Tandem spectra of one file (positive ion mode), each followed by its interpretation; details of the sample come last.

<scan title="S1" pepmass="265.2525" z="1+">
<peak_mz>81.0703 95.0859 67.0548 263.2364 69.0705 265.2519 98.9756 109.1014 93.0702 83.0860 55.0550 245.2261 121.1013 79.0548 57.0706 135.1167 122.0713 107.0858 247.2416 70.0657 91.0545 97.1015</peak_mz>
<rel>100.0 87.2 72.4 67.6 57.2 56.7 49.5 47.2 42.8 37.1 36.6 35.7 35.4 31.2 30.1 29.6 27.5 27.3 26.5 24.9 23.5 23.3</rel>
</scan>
Precursor ion composition C18H33O+; no structure assigned. tR 1.7 min.
Peaks: 55.0550 = C4H7+ | 57.0706 = C4H9+ | 67.0548 = C5H7+ (C13H26O lost) | 69.0705 = C5H9+ (C13H24O lost) | 79.0548 = C6H7+ (C12H26O lost) | 81.0703 = C6H9+ (C12H24O lost) | 83.0860 = C6H11+ (C12H22O lost) | 91.0545 = C7H7+ (C11H26O lost) | 93.0702 = C7H9+ (C11H24O lost) | 95.0859 = C7H11+ (C11H22O lost) | 97.1015 = C7H13+ (C11H20O lost) | 107.0858 = C8H11+ (C10H22O lost) | 109.1014 = C8H13+ (C10H20O lost) | 121.1013 = C9H13+ (C9H20O lost) | 135.1167 = C10H15+ (C8H18O lost) | 247.2416 = C18H31+ (H2O lost) | 265.2519 = C18H33O+ (precursor)

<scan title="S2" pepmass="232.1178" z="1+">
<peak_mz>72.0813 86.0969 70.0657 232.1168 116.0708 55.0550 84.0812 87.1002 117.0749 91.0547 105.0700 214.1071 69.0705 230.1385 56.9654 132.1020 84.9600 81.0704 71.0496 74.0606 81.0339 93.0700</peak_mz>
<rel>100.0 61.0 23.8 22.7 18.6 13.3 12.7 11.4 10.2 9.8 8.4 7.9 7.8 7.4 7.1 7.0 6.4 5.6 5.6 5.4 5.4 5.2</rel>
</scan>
Ion formula probably C10H18NO5+. Another ion of the same compound would help confirm this. tR 1.4 min.
Peaks: 55.0550 = C4H7+ (C6H11NO5 lost) | 69.0705 = C5H9+ (C5H9NO5 lost) | 70.0657 = C4H8N+ (C6H10O5 lost) | 71.0496 = C4H7O+ (C6H11NO4 lost) | 72.0813 = C4H10N+ (C6H8O5 lost) | 74.0606 = C3H8NO+ (C7H10O4 lost) | 81.0339 = C5H5O+ (C5H13NO4 lost) | 81.0704 = C6H9+ (C4H9NO5 lost) | 84.0812 = C5H10N+ (C5H8O5 lost) | 86.0969 = C5H12N+ (C5H6O5 lost) | 91.0547 = C7H7+ (C3H11NO5 lost) | 93.0700 = C7H9+ (C3H9NO5 lost) | 105.0700 = C8H9+ (C2H9NO5 lost) | 116.0708 = C5H10NO2+ (C5H8O3 lost) | 132.1020 = C6H14NO2+ (C4H4O3 lost) | 214.1071 = C10H16NO4+ (H2O lost) | 232.1168 = C10H18NO5+ (precursor)

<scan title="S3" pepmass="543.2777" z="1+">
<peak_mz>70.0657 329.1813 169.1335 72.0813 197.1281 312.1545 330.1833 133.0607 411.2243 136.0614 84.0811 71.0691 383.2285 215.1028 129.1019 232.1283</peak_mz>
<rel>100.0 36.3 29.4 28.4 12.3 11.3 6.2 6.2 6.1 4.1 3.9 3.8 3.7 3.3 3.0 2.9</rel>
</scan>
C23H39N6O9+; most likely C23H38N6O9 as [M+H]+. No structure assigned. Likely class: Polypeptides. tR 1.4 min.
Chance of each structure for C23H38N6O9 [M+H]+: CC(C)C(N)C(=O)NC(CC(=O)O)C(=O)N1CCCC1C(=O)NC(C(=O)NC(CC(N)=O)C(=O)O)C(C)C (in silico) (0.20) | other (0.80)
Peaks: 70.0657 = C4H8N+ | 72.0813 = C4H10N+ | 133.0607 = C4H9N2O3+ | 169.1335 = C9H17N2O+ | 197.1281 = C10H17N2O2+ | 411.2243 = C19H31N4O6+ (C4H8N2O3 lost)

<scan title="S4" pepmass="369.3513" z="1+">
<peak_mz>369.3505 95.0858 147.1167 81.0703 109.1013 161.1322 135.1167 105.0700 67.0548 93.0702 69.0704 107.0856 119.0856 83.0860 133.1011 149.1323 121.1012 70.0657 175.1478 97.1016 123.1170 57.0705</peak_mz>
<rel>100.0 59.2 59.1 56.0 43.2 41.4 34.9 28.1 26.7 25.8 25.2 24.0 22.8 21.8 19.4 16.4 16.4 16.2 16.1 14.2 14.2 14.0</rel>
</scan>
Level 4: C27H45+. tR 1.9 min.
Peaks: 57.0705 = C4H9+ | 67.0548 = C5H7+ | 69.0704 = C5H9+ | 81.0703 = C6H9+ | 83.0860 = C6H11+ | 93.0702 = C7H9+ | 95.0858 = C7H11+ | 97.1016 = C7H13+ | 105.0700 = C8H9+ | 107.0856 = C8H11+ | 109.1013 = C8H13+ | 119.0856 = C9H11+ | 121.1012 = C9H13+ | 123.1170 = C9H15+ | 133.1011 = C10H13+ | 135.1167 = C10H15+ | 147.1167 = C11H15+ | 149.1323 = C11H17+ | 161.1322 = C12H17+ | 175.1478 = C13H19+ (C14H26 lost) | 369.3505 = C27H45+ (precursor)

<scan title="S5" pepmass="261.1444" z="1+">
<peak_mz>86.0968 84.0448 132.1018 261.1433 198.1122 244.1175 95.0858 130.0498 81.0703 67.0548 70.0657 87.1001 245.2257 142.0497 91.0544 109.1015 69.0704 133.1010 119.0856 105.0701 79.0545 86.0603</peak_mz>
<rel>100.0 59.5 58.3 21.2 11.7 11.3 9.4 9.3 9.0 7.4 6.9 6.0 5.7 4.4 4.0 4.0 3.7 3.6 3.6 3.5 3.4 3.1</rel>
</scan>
Tentative: gamma-Glutamylleucine (C11H20N2O5, [M+H]+), CC(C)CC(NC(=O)CCC(N)C(=O)O)C(=O)O, or a close isomer. Belongs to Organic acids and derivatives > Carboxylic acids and derivatives. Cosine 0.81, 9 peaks. tR 1.7 min.
Peaks: 84.0448 = C4H6NO+ (C7H15NO4 lost) | 86.0603 = C4H8NO+ (C7H13NO4 lost) | 86.0968 = C5H12N+ (C6H9NO5 lost) | 130.0498 = C5H8NO3+ (C6H13NO2 lost) | 132.1018 = C6H14NO2+ (C5H7NO3 lost) | 142.0497 = C6H8NO3+ (C5H13NO2 lost) | 198.1122 = C10H16NO3+ (CH5NO2 lost) | 244.1175 = C11H18NO5+ (NH3 lost) | 261.1433 = C11H21N2O5+ (precursor)

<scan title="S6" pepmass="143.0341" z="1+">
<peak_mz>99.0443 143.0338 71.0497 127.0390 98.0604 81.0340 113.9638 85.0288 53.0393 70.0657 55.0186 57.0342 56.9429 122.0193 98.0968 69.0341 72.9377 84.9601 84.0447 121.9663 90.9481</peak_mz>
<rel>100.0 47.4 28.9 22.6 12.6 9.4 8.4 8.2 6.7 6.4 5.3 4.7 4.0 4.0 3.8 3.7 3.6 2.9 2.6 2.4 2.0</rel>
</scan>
Ion formula C6H7O4+; adduct and structure open. tR 1.4 min.
Peaks: 53.0393 = C4H5+ (C2H2O4 lost) | 55.0186 = C3H3O+ (C3H4O3 lost) | 57.0342 = C3H5O+ (C3H2O3 lost) | 71.0497 = C4H7O+ (C2O3 lost) | 81.0340 = C5H5O+ (CH2O3 lost) | 85.0288 = C4H5O2+ (C2H2O2 lost) | 99.0443 = C5H7O2+ (CO2 lost) | 143.0338 = C6H7O4+ (precursor)

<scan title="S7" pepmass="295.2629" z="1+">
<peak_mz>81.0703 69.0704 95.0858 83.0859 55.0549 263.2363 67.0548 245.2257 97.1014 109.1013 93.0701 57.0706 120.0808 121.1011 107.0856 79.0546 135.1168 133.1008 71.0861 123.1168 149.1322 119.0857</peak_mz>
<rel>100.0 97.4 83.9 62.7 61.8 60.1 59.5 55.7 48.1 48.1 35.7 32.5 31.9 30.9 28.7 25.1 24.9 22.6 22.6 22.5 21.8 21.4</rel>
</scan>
No confident match or formula. tR 1.8 min.

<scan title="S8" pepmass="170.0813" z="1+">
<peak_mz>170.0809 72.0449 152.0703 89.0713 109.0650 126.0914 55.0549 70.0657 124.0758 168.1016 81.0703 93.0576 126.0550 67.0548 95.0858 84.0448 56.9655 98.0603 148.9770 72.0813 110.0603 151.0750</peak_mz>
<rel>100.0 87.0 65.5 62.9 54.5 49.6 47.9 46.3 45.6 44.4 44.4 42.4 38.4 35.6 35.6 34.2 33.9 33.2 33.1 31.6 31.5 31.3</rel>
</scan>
Ion formula C8H12NO3+; adduct and structure open. tR 1.5 min.
Peaks: 55.0549 = C4H7+ (C4H5NO3 lost) | 67.0548 = C5H7+ (C3H5NO3 lost) | 70.0657 = C4H8N+ (C4H4O3 lost) | 72.0449 = C3H6NO+ (C5H6O2 lost) | 72.0813 = C4H10N+ (C4H2O3 lost) | 81.0703 = C6H9+ (C2H3NO3 lost) | 84.0448 = C4H6NO+ (C4H6O2 lost) | 93.0576 = C6H7N+• | 95.0858 = C7H11+ (CHNO3 lost) | 98.0603 = C5H8NO+ (C3H4O2 lost) | 109.0650 = C7H9O+ (CH3NO2 lost) | 110.0603 = C6H8NO+ (C2H4O2 lost) | 124.0758 = C7H10NO+ (CH2O2 lost) | 126.0550 = C6H8NO2+ (C2H4O lost) | 126.0914 = C7H12NO+ (CO2 lost) | 152.0703 = C8H10NO2+ (H2O lost) | 170.0809 = C8H12NO3+ (precursor)

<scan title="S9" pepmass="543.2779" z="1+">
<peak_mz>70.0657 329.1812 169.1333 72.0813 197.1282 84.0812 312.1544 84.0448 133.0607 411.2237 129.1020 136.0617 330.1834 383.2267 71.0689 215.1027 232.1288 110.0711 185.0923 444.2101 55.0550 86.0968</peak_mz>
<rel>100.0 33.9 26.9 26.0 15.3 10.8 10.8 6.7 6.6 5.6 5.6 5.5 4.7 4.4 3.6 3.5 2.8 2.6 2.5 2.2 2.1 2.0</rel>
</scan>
C23H39N6O9+; most likely C23H38N6O9 as [M+H]+. No structure assigned. Likely class: Polypeptides. tR 2.0 min.
Chance of each structure for C23H38N6O9 [M+H]+: CC(C)C(N)C(=O)NC(CC(=O)O)C(=O)N1CCCC1C(=O)NC(C(=O)NC(CC(N)=O)C(=O)O)C(C)C (in silico) (0.15) | other (0.85)
Peaks: 70.0657 = C4H8N+ | 72.0813 = C4H10N+ | 84.0448 = C4H6NO+ | 84.0812 = C5H10N+ | 129.1020 = C6H13N2O+ | 133.0607 = C4H9N2O3+ | 136.0617 = C5H6N5+ | 169.1333 = C9H17N2O+ | 197.1282 = C10H17N2O2+ | 411.2237 = C19H31N4O6+ (C4H8N2O3 lost)

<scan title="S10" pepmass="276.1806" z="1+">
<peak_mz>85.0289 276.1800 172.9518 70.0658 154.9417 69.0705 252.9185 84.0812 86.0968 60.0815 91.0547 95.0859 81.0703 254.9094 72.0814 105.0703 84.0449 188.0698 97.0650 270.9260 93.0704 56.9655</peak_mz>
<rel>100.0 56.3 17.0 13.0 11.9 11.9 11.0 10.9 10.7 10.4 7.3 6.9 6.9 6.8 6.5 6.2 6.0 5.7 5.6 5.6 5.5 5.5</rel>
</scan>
acylcarnitine; CAR 6:0;O; C13H25NO5; [M+H]+. tR 1.4 min.
Peaks: 60.0815 = C3H10N+ | 69.0705 = C5H9+ | 70.0658 = C4H8N+ | 72.0814 = C4H10N+ | 81.0703 = C6H9+ (C7H17NO5 lost) | 84.0449 = C4H6NO+ (C9H20O4 lost) | 84.0812 = C5H10N+ (C8H16O5 lost) | 85.0289 = C4H5O2+ (C9H21NO3 lost) | 86.0968 = C5H12N+ (C8H14O5 lost) | 91.0547 = C7H7+ (C6H19NO5 lost) | 93.0704 = C7H9+ (C6H17NO5 lost) | 95.0859 = C7H11+ (C6H15NO5 lost) | 97.0650 = C6H9O+ (C7H17NO4 lost) | 105.0703 = C8H9+ (C5H17NO5 lost) | 276.1800 = C13H26NO5+ (precursor)

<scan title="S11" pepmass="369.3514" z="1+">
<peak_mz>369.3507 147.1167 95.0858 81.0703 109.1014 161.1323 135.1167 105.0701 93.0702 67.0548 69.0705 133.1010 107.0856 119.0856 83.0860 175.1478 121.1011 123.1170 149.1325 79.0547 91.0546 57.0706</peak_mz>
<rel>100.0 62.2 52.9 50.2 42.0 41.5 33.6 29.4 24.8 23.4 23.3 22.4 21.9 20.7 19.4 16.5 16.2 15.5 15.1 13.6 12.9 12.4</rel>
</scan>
Formula only (level 4): ion C27H45+; adduct uncertain. tR 1.6 min.
Peaks: 57.0706 = C4H9+ | 67.0548 = C5H7+ | 69.0705 = C5H9+ | 79.0547 = C6H7+ | 81.0703 = C6H9+ | 83.0860 = C6H11+ | 91.0546 = C7H7+ | 93.0702 = C7H9+ | 95.0858 = C7H11+ | 105.0701 = C8H9+ | 107.0856 = C8H11+ | 109.1014 = C8H13+ | 119.0856 = C9H11+ | 121.1011 = C9H13+ | 123.1170 = C9H15+ | 133.1010 = C10H13+ | 135.1167 = C10H15+ | 147.1167 = C11H15+ | 149.1325 = C11H17+ | 161.1323 = C12H17+ | 175.1478 = C13H19+ (C14H26 lost) | 369.3507 = C27H45+ (precursor)

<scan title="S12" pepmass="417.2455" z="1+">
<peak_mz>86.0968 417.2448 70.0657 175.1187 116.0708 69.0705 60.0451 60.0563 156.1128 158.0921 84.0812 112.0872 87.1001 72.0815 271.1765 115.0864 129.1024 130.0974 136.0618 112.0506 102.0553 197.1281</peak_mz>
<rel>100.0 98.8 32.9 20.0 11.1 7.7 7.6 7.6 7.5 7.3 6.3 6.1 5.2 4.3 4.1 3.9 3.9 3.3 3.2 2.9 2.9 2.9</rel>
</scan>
C17H33N6O6+; most likely C17H32N6O6 as [M+H]+. No structure assigned. Likely class: Polypeptides. tR 1.5 min.
Peaks: 60.0451 = C2H6NO+ | 69.0705 = C5H9+ | 70.0657 = C4H8N+ | 72.0815 = C4H10N+ | 84.0812 = C5H10N+ | 86.0968 = C5H12N+ | 112.0872 = C5H10N3+ | 116.0708 = C5H10NO2+ | 156.1128 = C7H14N3O+ | 158.0921 = C6H12N3O2+ | 175.1187 = C6H15N4O2+ | 271.1765 = C12H23N4O3+ (C5H10N2O3 lost) | 417.2448 = C17H33N6O6+ (precursor)

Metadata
Species: Mus musculus
Mass spectrometer: Q Exactive Plus
Run details: strain: C3H/HeJ; time: 17 days after infection; material: liver; treatment: uninfected, no treatment; health: healthy; method: C8 column, positive mode, Q Exactive Plus
Title: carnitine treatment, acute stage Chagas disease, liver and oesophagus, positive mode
